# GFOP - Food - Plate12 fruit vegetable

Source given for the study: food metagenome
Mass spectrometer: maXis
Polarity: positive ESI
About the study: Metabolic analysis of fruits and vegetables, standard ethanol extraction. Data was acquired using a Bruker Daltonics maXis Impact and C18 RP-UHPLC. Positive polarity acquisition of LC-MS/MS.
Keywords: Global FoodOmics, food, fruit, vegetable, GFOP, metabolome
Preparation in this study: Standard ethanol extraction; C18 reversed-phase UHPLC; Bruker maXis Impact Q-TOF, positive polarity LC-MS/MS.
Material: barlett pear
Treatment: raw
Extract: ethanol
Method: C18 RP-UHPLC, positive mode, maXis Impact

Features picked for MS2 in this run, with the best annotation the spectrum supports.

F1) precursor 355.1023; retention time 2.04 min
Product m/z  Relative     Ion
163.0387     100          C9H7O3+ loss of C7H12O6
135.0442     15           C8H7O2+
145.0281     13           C9H5O2+
164.0422     7
117.0322     4
Assignment: Putatively Chlorogenic Acid (C16H18O9, [M+H]+): OC1C(O)CC(O)(C(=O)O)CC1OC(=O)C=Cc1ccc(O)c(O)c1 The isomer Cryptochlorogenic acid (O=C(C=Cc1ccc(O)c(O)c1)OC1C(O)CC(O)(C(=O)O)CC1O) fits about as well.

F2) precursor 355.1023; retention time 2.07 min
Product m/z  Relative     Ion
163.0387     100          C9H7O3+ loss of C7H12O6
135.0440     14           C8H7O2+
145.0282     12           C9H5O2+
164.0417     7
Assignment: Level 2: Chlorogenic Acid | C16H18O9 | [M+H]+ | O=C(C=Cc1ccc(O)c(O)c1)OC1CC(O)(C(=O)O)CC(O)C1O The isomer Cryptochlorogenic acid (O=C(C=Cc1ccc(O)c(O)c1)OC1C(O)CC(O)(C(=O)O)CC1O) fits about as well.

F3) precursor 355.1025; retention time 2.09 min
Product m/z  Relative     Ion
163.0388     100          C9H7O3+ loss of C7H12O6
135.0440     14           C8H7O2+
145.0282     12           C9H5O2+
164.0423     8
Assignment: Putatively Chlorogenic Acid (C16H18O9, [M+H]+): C1(O)(C(=O)O)CC(O)C(O)C(OC(=O)C=Cc2ccc(O)c(O)c2)C1 Alternative with the same formula: Cryptochlorogenic acid (O=C(C=Cc1ccc(O)c(O)c1)OC1C(O)CC(O)(C(=O)O)CC1O).

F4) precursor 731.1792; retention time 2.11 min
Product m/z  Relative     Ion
377.0845     100          C16H18NaO9+
378.0884     18
163.0387     16           C9H7O3+
374.0756     4
Assignment: The ion is C32H36NaO18+. (p = 1.00)

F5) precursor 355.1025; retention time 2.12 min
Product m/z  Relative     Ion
163.0388     100          C9H7O3+ loss of C7H12O6
135.0438     14           C8H7O2+
145.0282     12           C9H5O2+
164.0423     8
Assignment: C16H18O9, seen as [M+H]+. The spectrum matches Chlorogenic Acid, O=C(C=Cc1ccc(O)c(O)c1)OC1CC(O)(C(=O)O)CC(O)C1O (MSI level 2). Alternative with the same formula: Cryptochlorogenic acid (O=C(C=Cc1ccc(O)c(O)c1)OC1C(O)CC(O)(C(=O)O)CC1O).

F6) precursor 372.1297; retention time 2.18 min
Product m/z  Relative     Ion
163.0385     100          C9H7O3+
135.0443     17           C8H7O2+
145.0285     10           C9H5O2+
273.0275     10
164.0415     6
255.0177     5
Assignment: Likely formula C16H18O9 ([M+NH4]+, ion C16H22NO9+). (p = 0.97)

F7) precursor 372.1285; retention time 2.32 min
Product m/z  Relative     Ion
163.0390     100          C9H7O3+
135.0436     11           C8H7O2+
273.0290     10
145.0286     9            C9H5O2+
164.0423     9
249.0298     6
117.0329     4            C8H5O+
255.0162     4
Assignment: Likely formula C16H18O9 ([M+NH4]+, ion C16H22NO9+). (p = 0.96)

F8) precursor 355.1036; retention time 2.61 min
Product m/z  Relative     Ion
163.0387     100          C9H7O3+ loss of C7H12O6
135.0434     16           C8H7O2+
164.0429     15
145.0276     12           C9H5O2+
Assignment: Putatively Chlorogenic Acid (C16H18O9, [M+H]+): c1(O)cc(C=CC(=O)OC2CC(O)(C(=O)O)CC(O)C2O)ccc1O The spectrum does not separate it from Cryptochlorogenic acid (O=C(C=Cc1ccc(O)c(O)c1)OC1C(O)CC(O)(C(=O)O)CC1O).

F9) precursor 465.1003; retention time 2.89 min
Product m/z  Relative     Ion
147.0437     100          C9H7O2+
465.0996     70           C19H22NaO12+ precursor
157.0102     48           C4H6NaO5+
349.0921     30           C17H17O8+ loss of C2H5NaO4
331.0818     13           C17H15O7+ loss of C2H7NaO5
169.0262     7            C9H6NaO2+
365.0538     7
148.0446     6
119.0455     6
350.0984     5
Assignment: Likely formula C19H22O12 ([M+Na]+, ion C19H22NaO12+). (p = 0.93).
Structure candidates for C19H22O12 [M+Na]+, most likely first: O=C(O)CC(OC1OC(COC(=O)C=Cc2ccc(O)cc2)C(O)C(O)C1O)C(=O)O (in silico): 0.18 | O=C(O)CC(OC(=O)C=Cc1ccc(OC2OC(CO)C(O)C(O)C2O)cc1)C(=O)O (in silico): 0.04 | other: 0.78

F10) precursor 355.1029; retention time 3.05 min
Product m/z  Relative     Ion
163.0389     100          C9H7O3+ loss of C7H12O6
135.0439     15           C8H7O2+
145.0286     12           C9H5O2+
164.0427     8
117.0333     4            C8H5O+
Assignment: [M+H]+ of Chlorogenic Acid (C16H18O9); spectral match. O=C(C=Cc1ccc(O)c(O)c1)OC1CC(O)(C(=O)O)CC(O)C1O Could also be Cryptochlorogenic acid (O=C(C=Cc1ccc(O)c(O)c1)OC1C(O)CC(O)(C(=O)O)CC1O).

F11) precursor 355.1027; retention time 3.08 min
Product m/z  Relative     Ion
163.0389     100          C9H7O3+ loss of C7H12O6
135.0440     17           C8H7O2+
145.0279     12           C9H5O2+
164.0422     6
117.0336     4            C8H5O+
Assignment: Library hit: Chlorogenic Acid; C16H18O9; [M+H]+; O=C(C=Cc1ccc(O)c(O)c1)OC1CC(O)(C(=O)O)CC(O)C1O. The isomer Cryptochlorogenic acid (O=C(C=Cc1ccc(O)c(O)c1)OC1C(O)CC(O)(C(=O)O)CC1O) fits about as well.

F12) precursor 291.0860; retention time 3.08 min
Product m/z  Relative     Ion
139.0391     100          C7H7O3+ loss of C8H8O3
123.0440     52           C7H7O2+ loss of C8H8O4
147.0446     30           C9H7O2+ loss of C6H8O4
161.0599     15           C10H9O2+ loss of C5H6O4
207.0655     14           C11H11O4+ loss of C4H4O2
165.0547     9            C9H9O3+ loss of C6H6O3
179.0699     8            C10H11O3+ loss of C5H4O3
140.0428     6
189.0560     6
119.0486     5            C8H7O+ loss of C7H8O5
143.0488     5            C10H7O+ loss of C5H8O5
Assignment: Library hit: epicatechin; C15H14O6; [M+H]+; Oc1cc(O)c2c(c1)OC(c1ccc(O)c(O)c1)C(O)C2. Alternative with the same formula: 3`,4,4`,5,7-Pentahydroxyflavan (Oc1cc(O)c2c(c1)OC(c1ccc(O)c(O)c1)CC2O).

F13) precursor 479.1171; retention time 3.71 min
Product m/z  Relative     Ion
147.0435     100          C9H7O2+
171.0268     93           C5H8NaO5+
479.1164     70           C20H24NaO12+ precursor
349.0898     47           C15H18NaO8+ loss of C5H6O4
331.0764     20
172.0290     10
119.0500     10           C8H7O+
317.0601     10
148.0474     9
169.0254     7            C9H6NaO2+
350.0854     6
365.0540     6
447.0870     5
120.0828     4
Assignment: Likely formula C20H24O12 ([M+Na]+, ion C20H24NaO12+). (p = 0.94)

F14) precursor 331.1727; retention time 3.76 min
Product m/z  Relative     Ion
331.1742     100          C14H28NaO7+ precursor
149.0607     32           C9H9O2+ loss of C5H19NaO5
137.0942     16           C7H14NaO+ loss of C7H14O6
303.0462     12
131.0491     11           C9H7O+
109.1023     10
105.0349     7
137.0580     7            C6H10NaO2+ loss of C8H18O5
177.0506     7
81.0715      6
149.0383     6
150.0637     6
167.0703     5            C9H11O3+ loss of C5H17NaO4
Assignment: Likely formula C14H28O7 ([M+Na]+, ion C14H28NaO7+). This ion alone may not settle the call. (p = 0.92)

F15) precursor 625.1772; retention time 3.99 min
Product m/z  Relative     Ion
317.0658     100          C16H13O7+
622.0291     31
318.0692     19
623.0322     6
Assignment: The ion is C28H33O16+. (p = 1.00)

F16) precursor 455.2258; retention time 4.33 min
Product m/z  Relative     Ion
293.1724     100          C15H26NaO4+ loss of C6H10O5
455.2249     21           C21H36NaO9+ precursor
294.1764     18
191.0335     9            C10H7O4+
Assignment: Likely formula C21H36O9 ([M+Na]+, ion C21H36NaO9+). (p = 0.97)

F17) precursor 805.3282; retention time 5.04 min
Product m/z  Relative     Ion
611.2512     100
458.1710     58           C26H24N3O5+
612.2560     45
773.3007     31           C40H45N4O12+ loss of CH4O
643.2740     26
357.1448     24           C19H21N2O5+
204.0648     21           C11H10NO3+
490.1972     19           C27H28N3O6+
805.3294     18           C41H49N4O13+ precursor
644.2800     18
287.1362     18
774.3025     18
325.1244     16
459.1763     14
Assignment: Level 3: C41H48N4O13 | [M+H]+ | Ep-PxB-5 or isomer | C=CC1=C(C)C(=Cc2[nH]c(C3c4[nH]c(Cc5[nH]c(C=O)c(C)c5CCOC5OC(CO)C(O)C(O)C5O)c(C)c4C(=O)C3C(=O)OC)c(CCC(=O)O)c2C)NC1=O

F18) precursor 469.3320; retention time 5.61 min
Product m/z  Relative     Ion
201.1636     100          C15H21+
185.1321     77           C14H17+
121.1012     71           C9H13+
203.1440     66           C14H19O+
133.1012     64           C10H13+
187.1477     60           C14H19+
145.1011     52           C11H13+
219.1743     51           C15H23O+
119.0857     49           C9H11+
405.3164     46           C29H41O+ loss of CH2O2 + H2O
423.3245     46
213.1646     45           C16H21+
175.1472     43           C13H19+
107.0860     41           C8H11+
Assignment: Level 3: related to the [M+H]+ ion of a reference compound, C=C(C)C1CCC2(C(=O)O)CCC3(C)C(CCC4C5(C)CCC(=O)C(C)(C)C5C(O)CC43C)C12, with -H2 (-2.0157 Da). 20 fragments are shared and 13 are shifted. Formula C30H44O4, [M+H]+. Most simply two fewer hydrogens (one more ring or double bond), position undetermined. Treat the relationship as a lead only.

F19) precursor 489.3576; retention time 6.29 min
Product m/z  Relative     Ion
147.1167     100          C11H15+
205.1584     95           C14H21O+
201.1637     92           C15H21+
189.1628     65           C14H21+
187.1480     51           C14H19+
407.3322     42           C29H43O+ loss of CH6O4
133.1020     28           C10H13+
119.0854     26           C9H11+
219.1728     25
425.3438     25
453.3377     24           C30H45O3+ loss of 2 H2O
177.1652     23
184.0730     22
135.1172     21           C10H15+
Assignment: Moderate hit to euscaphic acid, CC1CCC2(C(=O)O)CCC3(C)C(=CCC4C5(C)CC(O)C(O)C(C)(C)C5CCC43C)C2C1(C)O; C30H48O5 as [M+H]+. The formula is firmer than the structure. Ambiguous: arjunic acid (CC1(C)CCC2(C(=O)O)CCC3(C)C(=CCC4C5(C)CC(O)C(O)C(C)(C)C5CCC43C)C2C1O) fits too.

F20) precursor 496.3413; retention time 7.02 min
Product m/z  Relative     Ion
184.0734     100          C5H15NO4P+
496.3400     21           C24H51NO7P+ precursor
104.1071     20           C5H14NO+
493.3290     10
125.0005     8            C2H6O4P+
494.3321     6
185.0762     6
313.2758     6
478.3322     5
Assignment: Lipid: LPC 16:0 (C24H50NO7P, [M+H]+).

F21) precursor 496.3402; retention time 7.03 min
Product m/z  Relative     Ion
184.0731     100          C5H15NO4P+
104.1071     19           C5H14NO+
496.3394     19           C24H51NO7P+ precursor
493.3288     6
185.0761     5
125.0007     5            C2H6O4P+
313.2747     5            C19H37O3+ loss of C5H14NO4P
86.0980      4
Assignment: Level 3: LPC 16:0 | C24H50NO7P | [M+H]+.

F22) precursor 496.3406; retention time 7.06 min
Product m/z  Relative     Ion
184.0731     100          C5H15NO4P+
496.3441     23           C24H51NO7P+ precursor
104.1075     14           C5H14NO+
185.0743     7
493.3313     7
125.0010     6
86.0982      5
494.3304     5
203.0523     4
Assignment: [M+H]+ of LPC 16:0, C24H50NO7P (rule-based lipid annotation).

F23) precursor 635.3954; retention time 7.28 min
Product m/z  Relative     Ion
147.0439     100          C9H7O2+
435.3271     78           C30H43O2+
201.1643     39           C15H21+
407.3322     38           C29H43O+
189.1637     37           C14H21+
409.3112     35           C28H41O2+
165.0548     34           C9H9O3+
436.3312     25
389.3212     24           C29H41+
187.1471     24
453.3349     22           C30H45O3+ loss of C9H10O4
175.1479     22           C13H19+
203.1790     19           C15H23+
135.1161     18           C10H15+
Assignment: Likely formula C39H54O7 ([M+H]+, ion C39H55O7+). (p = 0.96)

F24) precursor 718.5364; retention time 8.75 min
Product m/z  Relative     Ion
306.2803     100          C20H36NO+
577.5212     90           C37H69O4+ loss of C2H8NO4P
575.5024     41           C37H67O4+ loss of C2H10NO4P
578.5258     37
184.0736     36           C5H15NO4P+
307.2839     23
576.5059     18
239.2378     13           C16H31O+
313.2769     10
308.2941     8            C20H38NO+
195.0032     8
265.2496     7
579.5184     7
123.1170     5            C9H15+
Assignment: The ion is C39H77NO8P+. (p = 0.98)

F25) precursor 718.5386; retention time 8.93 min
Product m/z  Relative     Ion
577.5192     100          C37H69O4+ loss of C2H8NO4P
306.2787     65           C20H36NO+
575.5049     49           C37H67O4+ loss of C2H10NO4P
195.0030     32
578.5240     32
576.5085     24
184.0709     15
307.2812     13
579.5308     12
313.2713     10
308.2908     8
265.2539     6            C18H33O+
282.2762     6
314.2765     6
Assignment: The ion is C39H77NO8P+. (p = 0.98)

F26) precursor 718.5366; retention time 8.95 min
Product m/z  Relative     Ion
577.5180     100          C37H69O4+ loss of C2H8NO4P
306.2797     70           C20H36NO+
575.5048     57           C37H67O4+ loss of C2H10NO4P
578.5237     30
576.5063     27
195.0028     24
307.2804     11
313.2748     10           C19H37O3+
184.0709     9
523.4744     8
265.2485     6
579.5269     6
524.4744     6
551.5037     5            C35H67O4+ loss of C4H10NO4P
Assignment: The ion is C39H77NO8P+. (p = 0.98)

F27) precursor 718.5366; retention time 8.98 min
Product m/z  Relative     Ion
577.5179     100          C37H69O4+ loss of C2H8NO4P
575.5058     68           C37H67O4+ loss of C2H10NO4P
306.2785     67           C20H36NO+
578.5211     44
195.0026     38
576.5072     30
184.0733     12           C5H15NO4P+
308.2935     11           C20H38NO+
307.2813     8
239.2343     8
97.1019      7            C7H13+
282.2811     7
579.5356     7            C37H71O4+ loss of C2H6NO4P
313.2697     7
Assignment: The ion is C39H77NO8P+. (p = 0.98)

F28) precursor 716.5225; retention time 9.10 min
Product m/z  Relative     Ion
575.5032     100          C37H67O4+ loss of C2H8NO4P
577.5168     62           C37H69O4+ loss of C2H6NO4P
576.5077     44
306.2782     29           C20H36NO+
578.5198     18
95.0854      10           C7H11+
195.0030     9
239.2391     9
307.2834     8
313.2756     8
109.1017     7            C8H13+
263.2358     6            C18H31O+
184.0698     5
314.2812     5
Assignment: The ion is C39H75NO8P+. Likely class: Glycerophospholipids. (p = 1.00)

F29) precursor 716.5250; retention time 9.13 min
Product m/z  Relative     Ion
575.5042     100          C37H67O4+ loss of C2H8NO4P
577.5171     45           C37H69O4+ loss of C2H6NO4P
576.5090     36
306.2797     23           C20H36NO+
578.5195     12
109.1014     6            C8H13+
313.2740     5            C19H37O3+
239.2384     5
263.2381     5            C18H31O+
195.0023     4
Assignment: Lipid: PE 34:2 (C39H74NO8P, [M+H]+).

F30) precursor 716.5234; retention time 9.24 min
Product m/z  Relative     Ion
575.5035     100          C37H67O4+ loss of C2H8NO4P
576.5072     44
577.5177     24           C37H69O4+ loss of C2H6NO4P
306.2787     11           C20H36NO+
578.5215     6
263.2382     6            C18H31O+
313.2717     5
239.2340     5
Assignment: phosphatidylethanolamine; PE 34:2; C39H74NO8P; [M+H]+.

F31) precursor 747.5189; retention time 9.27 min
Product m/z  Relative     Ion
575.5042     100          C37H67O4+ loss of C3H9O6P
603.5352     48           C39H71O4+ loss of CH5O6P
576.5078     45
184.0726     25           C9H12O4+•
604.5381     23
577.5122     11
263.2376     8            C18H31O+
313.2752     8            C19H37O3+
337.2730     7            C21H37O3+
239.2379     5            C16H31O+
605.5406     5
123.1172     4            C9H15+
95.0853      4            C7H11+
Assignment: Likely formula C40H75O10P ([M+H]+, ion C40H76O10P+). Likely class: Glycerophospholipids. (p = 0.98)

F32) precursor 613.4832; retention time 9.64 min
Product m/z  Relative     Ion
613.4816     100          C39H65O5+ precursor
335.2593     40           C21H35O3+
261.2215     26           C18H29O+
133.1004     16           C10H13+
595.4705     14           C39H63O4+ loss of H2O
135.1143     14
123.1160     13           C9H15+
149.1324     12           C11H17+
337.2720     12           C21H37O3+
147.1158     11
259.2081     11
336.2636     11
121.1037     11
109.1004     10           C8H13+
Assignment: Likely formula C39H64O5 ([M+H]+, ion C39H65O5+). (p = 0.92)

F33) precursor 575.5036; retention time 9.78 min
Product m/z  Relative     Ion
575.5043     100          C37H67O4+ precursor
263.2371     15           C18H31O+
95.0862      15           C7H11+
239.2368     14           C16H31O+
109.1025     12
123.1172     7            C9H15+
81.0704      6            C6H9+
93.0707      6            C7H9+
133.1006     6            C10H13+
135.1179     5
147.1175     5            C11H15+
137.1321     5            C10H17+
97.1008      5            C7H13+
573.4836     5
Assignment: Likely formula C37H68O5 ([M+H-H2O]+, ion C37H67O4+). (p = 0.90)
